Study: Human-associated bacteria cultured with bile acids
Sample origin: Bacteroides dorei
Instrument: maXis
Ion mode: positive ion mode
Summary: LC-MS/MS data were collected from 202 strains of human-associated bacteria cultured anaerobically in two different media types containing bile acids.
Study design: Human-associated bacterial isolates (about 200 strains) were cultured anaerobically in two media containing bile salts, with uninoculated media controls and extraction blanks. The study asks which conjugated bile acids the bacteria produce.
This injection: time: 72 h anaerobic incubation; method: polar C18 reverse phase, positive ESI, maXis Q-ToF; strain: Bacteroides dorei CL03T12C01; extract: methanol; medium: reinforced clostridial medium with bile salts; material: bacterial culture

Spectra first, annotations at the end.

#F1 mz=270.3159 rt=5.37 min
# Low [<5%]
85.1014,102.1281 [C6H16N+],103.1316,114.1272,184.2034,187.2240
# High [25-60%]
186.2226 [C12H28N+]
# Top [>60%]
270.3154 [C18H40N+ (precursor)]
#F2 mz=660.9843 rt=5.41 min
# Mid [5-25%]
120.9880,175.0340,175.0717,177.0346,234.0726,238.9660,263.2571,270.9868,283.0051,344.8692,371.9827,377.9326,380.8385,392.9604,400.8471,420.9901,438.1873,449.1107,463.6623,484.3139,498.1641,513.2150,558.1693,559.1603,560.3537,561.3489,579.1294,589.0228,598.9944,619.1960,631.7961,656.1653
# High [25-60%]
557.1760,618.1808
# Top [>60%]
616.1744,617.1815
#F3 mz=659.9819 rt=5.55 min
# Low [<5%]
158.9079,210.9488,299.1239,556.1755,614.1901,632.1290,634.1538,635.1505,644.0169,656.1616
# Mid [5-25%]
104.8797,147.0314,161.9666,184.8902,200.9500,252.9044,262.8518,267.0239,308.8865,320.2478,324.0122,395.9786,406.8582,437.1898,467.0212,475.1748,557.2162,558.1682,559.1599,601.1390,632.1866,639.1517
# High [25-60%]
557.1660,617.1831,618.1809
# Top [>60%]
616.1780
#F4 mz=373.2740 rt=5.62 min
# Mid [5-25%]
83.0483 [C5H7O+],83.0857 [C6H11+],93.0690 [C7H9+],95.0855 [C7H11+],101.0602 [C5H9O2+],105.0709,106.0704,107.0869,129.0694 [C10H9+],131.0830,133.1017 [C10H13+],135.1203,145.1047,149.1325 [C11H17+],159.1155,161.1333 [C12H17+],175.1122 [C12H15O+],175.1432,177.0874,185.1359,187.1490 [C14H19+],199.1506,209.1328,213.1635 [C16H21+],225.1645 [C17H21+],254.1946,255.1739 [C18H23O+],259.1664,261.1812,273.1949,274.1913,301.2144 [C20H29O2+],309.2213 [C22H29O+],356.2672,357.2745
# Top [>60%]
355.2633 [C24H35O2+]
#F5 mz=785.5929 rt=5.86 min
# Low [<5%]
135.1172,163.1482,175.1483,181.1242,189.1634,195.1369,201.1672,203.1796,215.1798,221.1539,229.1936,235.1694,243.2145,247.1689,261.1862,275.2025,321.2575,340.2716,359.2833,375.2886,376.2942
# Mid [5-25%]
339.2686 [C24H35O+]
# High [25-60%]
358.2823
# Top [>60%]
357.2789 [C24H37O2+]
#F6 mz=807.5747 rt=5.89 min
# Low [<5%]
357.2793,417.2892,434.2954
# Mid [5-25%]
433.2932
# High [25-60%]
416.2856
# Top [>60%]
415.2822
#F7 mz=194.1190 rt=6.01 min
# Mid [5-25%]
108.0526,136.0460,140.9523,151.1260,151.9449
# Top [>60%]
107.0493 [C7H7O+],135.0446 [C8H7O2+]
#F8 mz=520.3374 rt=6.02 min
# Low [<5%]
128.9557,234.9944,347.9884,395.2122,397.1476,437.2619,451.2601,468.2736
# Mid [5-25%]
81.0713,86.1000,104.1078 [C5H14NO+],177.0183 [C9H5O4+],190.9733 [C5H4O6P+],245.2242,413.2218,414.2523,422.9939,425.0714,431.2474,432.2536,435.2513 [C21H40O7P+],449.2546,450.2554,467.2733,520.3417 [C26H51NO7P+ (precursor)]
# Top [>60%]
184.0724 [C5H15NO4P+]
#F9 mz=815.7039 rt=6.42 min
# Low [<5%]
144.0599,184.0383,200.9521,242.9355,257.2061,303.1876,326.8954,336.8840,337.8239,338.9285,350.8517,362.3274,475.8205,517.4835,540.8279,551.4062,553.1181,644.6296,660.1275,762.1005,778.1091,779.1178
# Mid [5-25%]
95.0853 [C7H11+],125.0006 [C2H6O4P+],185.0748,239.1816,271.9974,311.9950,336.9299,552.5621,564.9285,661.1268,728.1500,787.0596,815.7119
# Top [>60%]
184.0737 [C5H15NO4P+]

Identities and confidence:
F1 (270.3159): Composition C18H40N+; not identified further. Likely class: Organonitrogen compounds. (p = 1.00)
F2 (660.9843): Not annotated.
F3 (659.9819): Not annotated.
F4 (373.2740): Composition C24H37O3+; not identified further. Likely class: Steroids and steroid derivatives.
F5 (785.5929): Composition C48H81O8+; not identified further. Likely class: Steroids and steroid derivatives.
Chance of each structure for C24H40O4 [2M+H]+: Deoxycholic acid, CC(CCC(=O)O)C1CCC2C3CCC4CC(O)CCC4(C)C3CC(O)C12C 0.30; ChenoDeoxyCholic acid, CC(CCC(=O)O)C1CCC2C3C(O)CC4CC(O)CCC4(C)C3CCC12C 0.13; Hyodeoxycholic acid, CC(CCC(=O)O)C1CCC2C3CC(O)C4CC(O)CCC4(C)C3CCC12C 0.05; CC(CCC(=O)O)C1CCC2C3CCC4CC(O)CCC4(C)C3C(O)CC12C 0.04; 1beta,3alpha-Dihydroxy-5beta-cholan-24-oic Acid, CC(CCC(=O)O)C1CCC2C3CCC4CC(O)CC(O)C4(C)C3CCC12C 0.03; not listed 0.45
F6 (807.5747): Composition C48H80NaO8+; not identified further. (p = 0.97)
F7 (194.1190): Composition C11H16NO2+; not identified further. (p = 1.00).
Chance of each structure: (4-carboxyphenyl)methyl-trimethylazanium, C[N+](C)(C)Cc1ccc(C(=O)O)cc1 as [M]+ 0.14; 2-phenyl-2-(trimethylazaniumyl)acetate, C[N+](C)(C)C(C(=O)[O-])c1ccccc1 as [M+H]+ 0.03; C[N+](C)(C)CC(=O)c1ccc(O)cc1 as [M]+ (in silico) 0.03; not listed 0.80
F8 (520.3374): Lipid: LPC 18:2 (C26H50NO7P, [M+H]+).
F9 (815.7039): SM 42:1;O2, C47H95N2O6P, [M+H]+; sphingomyelin by its class-specific fragments.
